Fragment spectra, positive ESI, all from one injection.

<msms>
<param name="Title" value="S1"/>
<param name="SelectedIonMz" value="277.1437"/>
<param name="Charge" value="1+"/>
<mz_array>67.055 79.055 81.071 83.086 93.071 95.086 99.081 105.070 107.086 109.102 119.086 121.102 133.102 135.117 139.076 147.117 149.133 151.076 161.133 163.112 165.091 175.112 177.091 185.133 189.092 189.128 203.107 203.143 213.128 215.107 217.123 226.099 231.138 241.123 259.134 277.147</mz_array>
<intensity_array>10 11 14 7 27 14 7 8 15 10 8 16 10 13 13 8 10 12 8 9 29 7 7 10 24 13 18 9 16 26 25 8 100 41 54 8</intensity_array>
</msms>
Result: Composition C16H21O4+; not identified further. It comes off at 12.9 min.
Ranked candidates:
CC1=C(C)C(=O)C(CCC2(C)CCC(=O)O2)=C(C)C1=O as [M+H]+ (0.11)
CC(=CCC1=C(C)C(=O)C(C)=C(C)C1=O)CCC(=O)O as [M+H]+ (0.07)
Tocopheronic acid, CC1=C(C)C(=O)C(CCC(C)(O)CCC(=O)O)=C(C)C1=O as [M+H-H2O]+ (0.06)
something else (0.76)
Peaks:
67.055 C5H7+
79.055 C6H7+ (loss of C10H14O4)
81.071 C6H9+ (loss of C10H12O4)
83.086 C6H11+ (loss of C10H10O4)
93.071 C7H9+ (loss of C9H12O4)
95.086 C7H11+ (loss of C9H10O4)
99.081 C6H11O+ (loss of C10H10O3)
105.070 C8H9+ (loss of C8H12O4)
107.086 C8H11+ (loss of C8H10O4)
109.102 C8H13+ (loss of C8H8O4)
119.086 C9H11+ (loss of C7H10O4)
121.102 C9H13+ (loss of C7H8O4)
133.102 C10H13+ (loss of C6H8O4)
135.117 C10H15+ (loss of C6H6O4)
139.076 C8H11O2+ (loss of C8H10O2)
147.117 C11H15+ (loss of C5H6O4)
149.133 C11H17+ (loss of C5H4O4)
151.076 C9H11O2+ (loss of C7H10O2)
161.133 C12H17+ (loss of C4H4O4)
163.112 C11H15O+ (loss of C5H6O3)
165.091 C10H13O2+ (loss of C6H8O2)
175.112 C12H15O+ (loss of C4H6O3)
177.091 C11H13O2+ (loss of C5H8O2)
185.133 C14H17+ (loss of C2H4O4)
189.092 C12H13O2+ (loss of C4H8O2)
189.128 C13H17O+ (loss of C3H4O3)
203.107 C13H15O2+ (loss of C3H6O2)
203.143 C14H19O+ (loss of C2H2O3)
213.128 C15H17O+ (loss of CH2O2 + H2O)
215.107 C14H15O2+ (loss of C2H6O2)
217.123 C14H17O2+ (loss of C2H4O2)
231.138 C15H19O2+ (loss of CH2O2)
241.123 C16H17O2+ (loss of 2 H2O)
259.134 C16H19O3+ (loss of H2O)
277.147 precursor

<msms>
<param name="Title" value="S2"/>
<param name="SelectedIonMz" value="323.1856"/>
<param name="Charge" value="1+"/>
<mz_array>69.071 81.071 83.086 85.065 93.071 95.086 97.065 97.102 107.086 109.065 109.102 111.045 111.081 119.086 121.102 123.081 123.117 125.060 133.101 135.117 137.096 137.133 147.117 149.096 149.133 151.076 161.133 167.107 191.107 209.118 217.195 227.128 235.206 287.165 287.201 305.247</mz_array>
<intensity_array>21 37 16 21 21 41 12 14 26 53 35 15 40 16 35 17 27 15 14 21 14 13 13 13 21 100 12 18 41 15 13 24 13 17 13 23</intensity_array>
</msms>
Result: Composition C18H27O5+; not identified further. It comes off at 12.9 min.
Peaks:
69.071 C5H9+
81.071 C6H9+
83.086 C6H11+
85.065 C5H9O+
93.071 C7H9+
95.086 C7H11+
97.065 C6H9O+
97.102 C7H13+
107.086 C8H11+
109.065 C7H9O+
109.102 C8H13+
111.045 C6H7O2+
111.081 C7H11O+
119.086 C9H11+
121.102 C9H13+
123.081 C8H11O+
123.117 C9H15+
125.060 C7H9O2+ (loss of C11H18O3)
133.101 C10H13+ (loss of C8H14O5)
135.117 C10H15+ (loss of C8H12O5)
137.096 C9H13O+ (loss of C9H14O4)
137.133 C10H17+ (loss of C8H10O5)
147.117 C11H15+ (loss of C7H12O5)
149.096 C10H13O+ (loss of C8H14O4)
149.133 C11H17+ (loss of C7H10O5)
151.076 C9H11O2+ (loss of C9H16O3)
161.133 C12H17+ (loss of C6H10O5)
167.107 C10H15O2+ (loss of C8H12O3)
191.107 C12H15O2+ (loss of C6H12O3)
209.118 C12H17O3+ (loss of C6H10O2)
217.195 C16H25+ (loss of C2H2O5)
235.206 C16H27O+ (loss of C2O4)
287.165 C18H23O3+ (loss of 2 H2O)

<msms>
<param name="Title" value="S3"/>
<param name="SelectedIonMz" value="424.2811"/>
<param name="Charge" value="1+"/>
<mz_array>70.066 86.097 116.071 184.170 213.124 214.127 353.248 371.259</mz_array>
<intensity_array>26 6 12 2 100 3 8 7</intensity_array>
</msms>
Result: C22H38N3O5+; most likely C22H37N3O5 as [M+H]+. No structure assigned. Likely class: Polypeptides. It comes off at 13.0 min.
Peaks:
70.066 C4H8N+
86.097 C5H12N+
116.071 C5H10NO2+
213.124 C10H17N2O3+

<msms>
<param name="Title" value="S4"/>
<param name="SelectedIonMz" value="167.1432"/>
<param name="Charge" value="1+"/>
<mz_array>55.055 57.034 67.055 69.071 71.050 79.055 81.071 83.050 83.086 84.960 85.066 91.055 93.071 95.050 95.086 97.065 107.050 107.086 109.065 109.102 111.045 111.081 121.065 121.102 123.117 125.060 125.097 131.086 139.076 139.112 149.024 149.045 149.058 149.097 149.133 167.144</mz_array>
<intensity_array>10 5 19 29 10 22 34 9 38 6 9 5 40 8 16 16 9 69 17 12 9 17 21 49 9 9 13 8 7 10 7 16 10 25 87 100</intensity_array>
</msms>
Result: Composition C11H19O+; not identified further. It comes off at 13.0 min.
Peaks:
55.055 C4H7+ (loss of C7H12O)
57.034 C3H5O+ (loss of C8H14)
67.055 C5H7+ (loss of C6H12O)
69.071 C5H9+ (loss of C6H10O)
71.050 C4H7O+ (loss of C7H12)
79.055 C6H7+ (loss of C5H12O)
81.071 C6H9+ (loss of C5H10O)
83.050 C5H7O+ (loss of C6H12)
83.086 C6H11+ (loss of C5H8O)
85.066 C5H9O+ (loss of C6H10)
91.055 C7H7+ (loss of C4H12O)
93.071 C7H9+ (loss of C4H10O)
95.050 C6H7O+ (loss of C5H12)
95.086 C7H11+ (loss of C4H8O)
97.065 C6H9O+ (loss of C5H10)
107.086 C8H11+ (loss of C3H8O)
109.065 C7H9O+ (loss of C4H10)
109.102 C8H13+ (loss of C3H6O)
111.081 C7H11O+ (loss of C4H8)
121.102 C9H13+ (loss of C2H6O)
123.117 C9H15+ (loss of C2H4O)
125.097 C8H13O+ (loss of C3H6)
139.112 C9H15O+ (loss of C2H4)
149.133 C11H17+ (loss of H2O)
167.144 precursor

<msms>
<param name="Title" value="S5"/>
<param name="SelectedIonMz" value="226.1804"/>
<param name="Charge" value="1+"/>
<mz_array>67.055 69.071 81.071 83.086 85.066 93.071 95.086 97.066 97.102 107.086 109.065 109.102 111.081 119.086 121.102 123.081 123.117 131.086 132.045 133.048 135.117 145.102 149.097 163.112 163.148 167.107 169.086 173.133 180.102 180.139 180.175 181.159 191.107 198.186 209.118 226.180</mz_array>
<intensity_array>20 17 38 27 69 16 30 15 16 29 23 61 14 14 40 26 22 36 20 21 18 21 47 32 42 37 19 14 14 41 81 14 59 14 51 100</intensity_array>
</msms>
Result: Tentative composition C13H24NO2+. It comes off at 13.0 min.
Peaks:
67.055 C5H7+ (loss of C8H17NO2)
69.071 C5H9+ (loss of C8H15NO2)
81.071 C6H9+ (loss of C7H15NO2)
83.086 C6H11+ (loss of C7H13NO2)
85.066 C5H9O+ (loss of C8H15NO)
93.071 C7H9+ (loss of C6H15NO2)
95.086 C7H11+ (loss of C6H13NO2)
97.066 C6H9O+ (loss of C7H15NO)
97.102 C7H13+ (loss of C6H11NO2)
107.086 C8H11+ (loss of C5H13NO2)
109.065 C7H9O+ (loss of C6H15NO)
109.102 C8H13+ (loss of C5H11NO2)
111.081 C7H11O+ (loss of C6H13NO)
119.086 C9H11+ (loss of C4H13NO2)
121.102 C9H13+ (loss of C4H11NO2)
123.081 C8H11O+ (loss of C5H13NO)
123.117 C9H15+ (loss of C4H9NO2)
131.086 C10H11+ (loss of C3H13NO2)
135.117 C10H15+ (loss of C3H9NO2)
145.102 C11H13+ (loss of C2H11NO2)
149.097 C10H13O+ (loss of C3H11NO)
163.112 C11H15O+ (loss of C2H9NO)
163.148 C12H19+ (loss of CH5NO2)
167.107 C10H15O2+ (loss of C3H9N)
173.133 C13H17+ (loss of 2 H2O + NH3)
180.139 C11H18NO+ (loss of C2H6O)
180.175 C12H22N+ (loss of CH2O2)
181.159 C12H21O+ (loss of CH3NO)
198.186 C12H24NO+ (loss of CO)
226.180 precursor

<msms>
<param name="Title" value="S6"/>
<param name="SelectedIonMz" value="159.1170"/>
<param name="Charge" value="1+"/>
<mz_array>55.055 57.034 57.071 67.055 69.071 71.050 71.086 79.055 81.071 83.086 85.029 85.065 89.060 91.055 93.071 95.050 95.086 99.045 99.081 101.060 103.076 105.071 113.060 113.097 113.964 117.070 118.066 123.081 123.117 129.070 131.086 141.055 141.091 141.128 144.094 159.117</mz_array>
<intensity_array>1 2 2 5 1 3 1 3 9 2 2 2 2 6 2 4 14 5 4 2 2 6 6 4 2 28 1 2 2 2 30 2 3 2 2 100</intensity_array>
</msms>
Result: Composition C12H15+; not identified further. It comes off at 13.0 min.
Peaks:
57.071 C4H9+ (loss of C8H6)
67.055 C5H7+ (loss of C7H8)
69.071 C5H9+ (loss of C7H6)
79.055 C6H7+ (loss of C6H8)
81.071 C6H9+ (loss of C6H6)
83.086 C6H11+ (loss of C6H4)
91.055 C7H7+ (loss of C5H8)
93.071 C7H9+ (loss of C5H6)
95.086 C7H11+ (loss of C5H4)
105.071 C8H9+ (loss of C4H6)
117.070 C9H9+ (loss of C3H6)
129.070 C10H9+ (loss of C2H6)
131.086 C10H11+ (loss of C2H4)
159.117 precursor

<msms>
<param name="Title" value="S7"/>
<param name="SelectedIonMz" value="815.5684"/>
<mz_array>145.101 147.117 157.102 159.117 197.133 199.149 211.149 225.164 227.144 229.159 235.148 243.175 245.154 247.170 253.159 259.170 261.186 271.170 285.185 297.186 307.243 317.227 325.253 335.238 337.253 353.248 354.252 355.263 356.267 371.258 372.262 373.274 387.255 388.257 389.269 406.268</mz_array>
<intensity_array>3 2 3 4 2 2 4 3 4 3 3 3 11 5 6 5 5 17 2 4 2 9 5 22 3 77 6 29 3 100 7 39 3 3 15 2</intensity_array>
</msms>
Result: No confident match or formula. It comes off at 12.9 min.

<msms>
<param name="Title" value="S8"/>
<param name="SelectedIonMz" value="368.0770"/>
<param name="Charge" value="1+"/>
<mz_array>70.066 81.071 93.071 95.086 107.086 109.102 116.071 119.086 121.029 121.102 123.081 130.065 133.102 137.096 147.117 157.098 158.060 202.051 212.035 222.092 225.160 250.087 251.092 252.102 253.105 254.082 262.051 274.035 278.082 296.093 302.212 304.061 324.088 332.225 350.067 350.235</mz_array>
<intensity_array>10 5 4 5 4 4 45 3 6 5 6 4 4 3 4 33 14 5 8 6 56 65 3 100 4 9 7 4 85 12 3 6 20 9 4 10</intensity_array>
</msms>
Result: Composition C19H14NO7+; not identified further. It comes off at 13.0 min.
Peaks:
121.029 C7H5O2+
130.065 C9H8N+
158.060 C10H8NO+
202.051 C11H8NO3+ (loss of C8H6O4)
222.092 C15H12NO+ (loss of C4H2O6)
250.087 C16H12NO2+ (loss of C3H2O5)
252.102 C16H14NO2+ (loss of C3O5)
254.082 C15H12NO3+ (loss of C4H2O4)
274.035 C13H8NO6+ (loss of C6H6O)
278.082 C17H12NO3+ (loss of C2H2O4)
296.093 C17H14NO4+ (loss of C2O3)
304.061 C18H10NO4+ (loss of CH2O2 + H2O)
324.088 C18H14NO5+ (loss of CO2)

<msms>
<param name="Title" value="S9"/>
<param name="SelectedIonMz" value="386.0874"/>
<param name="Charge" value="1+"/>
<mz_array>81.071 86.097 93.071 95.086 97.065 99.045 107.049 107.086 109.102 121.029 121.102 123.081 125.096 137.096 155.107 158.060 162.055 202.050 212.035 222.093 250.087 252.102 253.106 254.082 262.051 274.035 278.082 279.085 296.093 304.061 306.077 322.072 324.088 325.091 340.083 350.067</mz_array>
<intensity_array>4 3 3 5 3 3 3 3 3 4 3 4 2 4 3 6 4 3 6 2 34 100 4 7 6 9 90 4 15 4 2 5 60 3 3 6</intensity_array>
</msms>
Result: C19H16NO8+; most likely C19H15NO8 as [M+H]+. No structure assigned. It comes off at 13.0 min.
Peaks:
158.060 C10H8NO+
162.055 C9H8NO2+
250.087 C16H12NO2+ (loss of C3H4O6)
252.102 C16H14NO2+ (loss of C3H2O6)
254.082 C15H12NO3+ (loss of C4H4O5)
274.035 C13H8NO6+ (loss of C6H8O2)
278.082 C17H12NO3+ (loss of C2H4O5)
296.093 C17H14NO4+ (loss of C2H2O4)
322.072 C18H12NO5+ (loss of CH2O2 + H2O)
324.088 C18H14NO5+ (loss of CH2O3)
350.067 C19H12NO6+ (loss of 2 H2O)

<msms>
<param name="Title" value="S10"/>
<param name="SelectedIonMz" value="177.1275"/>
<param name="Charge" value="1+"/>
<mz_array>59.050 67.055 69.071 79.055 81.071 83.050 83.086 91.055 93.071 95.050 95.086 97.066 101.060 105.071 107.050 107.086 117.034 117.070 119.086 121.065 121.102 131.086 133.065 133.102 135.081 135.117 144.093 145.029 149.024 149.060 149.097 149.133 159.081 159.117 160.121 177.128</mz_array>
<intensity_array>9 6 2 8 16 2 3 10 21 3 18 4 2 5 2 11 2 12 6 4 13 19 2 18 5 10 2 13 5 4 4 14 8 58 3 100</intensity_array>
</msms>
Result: Composition C12H17O+; not identified further. It comes off at 13.0 min.
Peaks:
59.050 C3H7O+ (loss of C9H10)
67.055 C5H7+ (loss of C7H10O)
69.071 C5H9+ (loss of C7H8O)
79.055 C6H7+ (loss of C6H10O)
81.071 C6H9+ (loss of C6H8O)
83.086 C6H11+ (loss of C6H6O)
91.055 C7H7+ (loss of C5H10O)
93.071 C7H9+ (loss of C5H8O)
95.050 C6H7O+ (loss of C6H10)
95.086 C7H11+ (loss of C5H6O)
97.066 C6H9O+ (loss of C6H8)
105.071 C8H9+ (loss of C4H8O)
107.086 C8H11+ (loss of C4H6O)
117.070 C9H9+ (loss of C3H8O)
119.086 C9H11+ (loss of C3H6O)
121.065 C8H9O+ (loss of C4H8)
121.102 C9H13+ (loss of C3H4O)
131.086 C10H11+ (loss of C2H6O)
133.102 C10H13+ (loss of C2H4O)
135.081 C9H11O+ (loss of C3H6)
135.117 C10H15+ (loss of C2H2O)
149.097 C10H13O+ (loss of C2H4)
149.133 C11H17+ (loss of CO)
159.117 C12H15+ (loss of H2O)
177.128 precursor

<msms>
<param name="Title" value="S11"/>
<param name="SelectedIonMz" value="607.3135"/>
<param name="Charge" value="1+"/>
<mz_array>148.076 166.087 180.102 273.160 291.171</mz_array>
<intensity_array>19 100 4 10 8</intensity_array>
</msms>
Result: Composition C33H43N4O7+; not identified further. Likely class: Tetrapyrroles and derivatives. It comes off at 13.0 min.
Peaks:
148.076 C9H10NO+
166.087 C9H12NO2+
180.102 C10H14NO2+
273.160 C16H21N2O2+
291.171 C16H23N2O3+

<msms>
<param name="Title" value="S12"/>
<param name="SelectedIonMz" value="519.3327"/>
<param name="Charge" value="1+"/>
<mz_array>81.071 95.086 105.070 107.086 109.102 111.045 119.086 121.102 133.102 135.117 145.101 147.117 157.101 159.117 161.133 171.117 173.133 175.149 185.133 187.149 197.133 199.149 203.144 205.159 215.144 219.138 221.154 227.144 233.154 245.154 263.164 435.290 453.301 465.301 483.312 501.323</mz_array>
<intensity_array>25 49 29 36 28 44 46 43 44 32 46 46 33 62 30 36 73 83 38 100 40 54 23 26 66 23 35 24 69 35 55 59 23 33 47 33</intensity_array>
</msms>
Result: Tentative composition C30H47O7+. It comes off at 13.0 min.
Peaks:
81.071 C6H9+
95.086 C7H11+
105.070 C8H9+
107.086 C8H11+
109.102 C8H13+
111.045 C6H7O2+
119.086 C9H11+
121.102 C9H13+
133.102 C10H13+
135.117 C10H15+
145.101 C11H13+
147.117 C11H15+
157.101 C12H13+
159.117 C12H15+
161.133 C12H17+
171.117 C13H15+
173.133 C13H17+
175.149 C13H19+
185.133 C14H17+
187.149 C14H19+
197.133 C15H17+
199.149 C15H19+
203.144 C14H19O+
205.159 C14H21O+
215.144 C15H19O+
221.154 C14H21O2+
227.144 C16H19O+
233.154 C15H21O2+
245.154 C16H21O2+
435.290 C29H39O3+ (loss of CH8O4)
453.301 C29H41O4+ (loss of CH6O3)
465.301 C30H41O4+ (loss of 3 H2O)
483.312 C30H43O5+ (loss of 2 H2O)
501.323 C30H45O6+ (loss of H2O)

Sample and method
Sample origin: Mus musculus
MS platform: Q-Exactive
Preparation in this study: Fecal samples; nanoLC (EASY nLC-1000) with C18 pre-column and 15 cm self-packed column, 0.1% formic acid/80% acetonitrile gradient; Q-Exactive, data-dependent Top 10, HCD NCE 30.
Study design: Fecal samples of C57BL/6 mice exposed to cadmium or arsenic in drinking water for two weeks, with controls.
Run details: strain: C57BL/6; medium: drinking water; material: feces; method: nanoLC Q-Exactive positive DDA; time: 2 weeks exposure
Study: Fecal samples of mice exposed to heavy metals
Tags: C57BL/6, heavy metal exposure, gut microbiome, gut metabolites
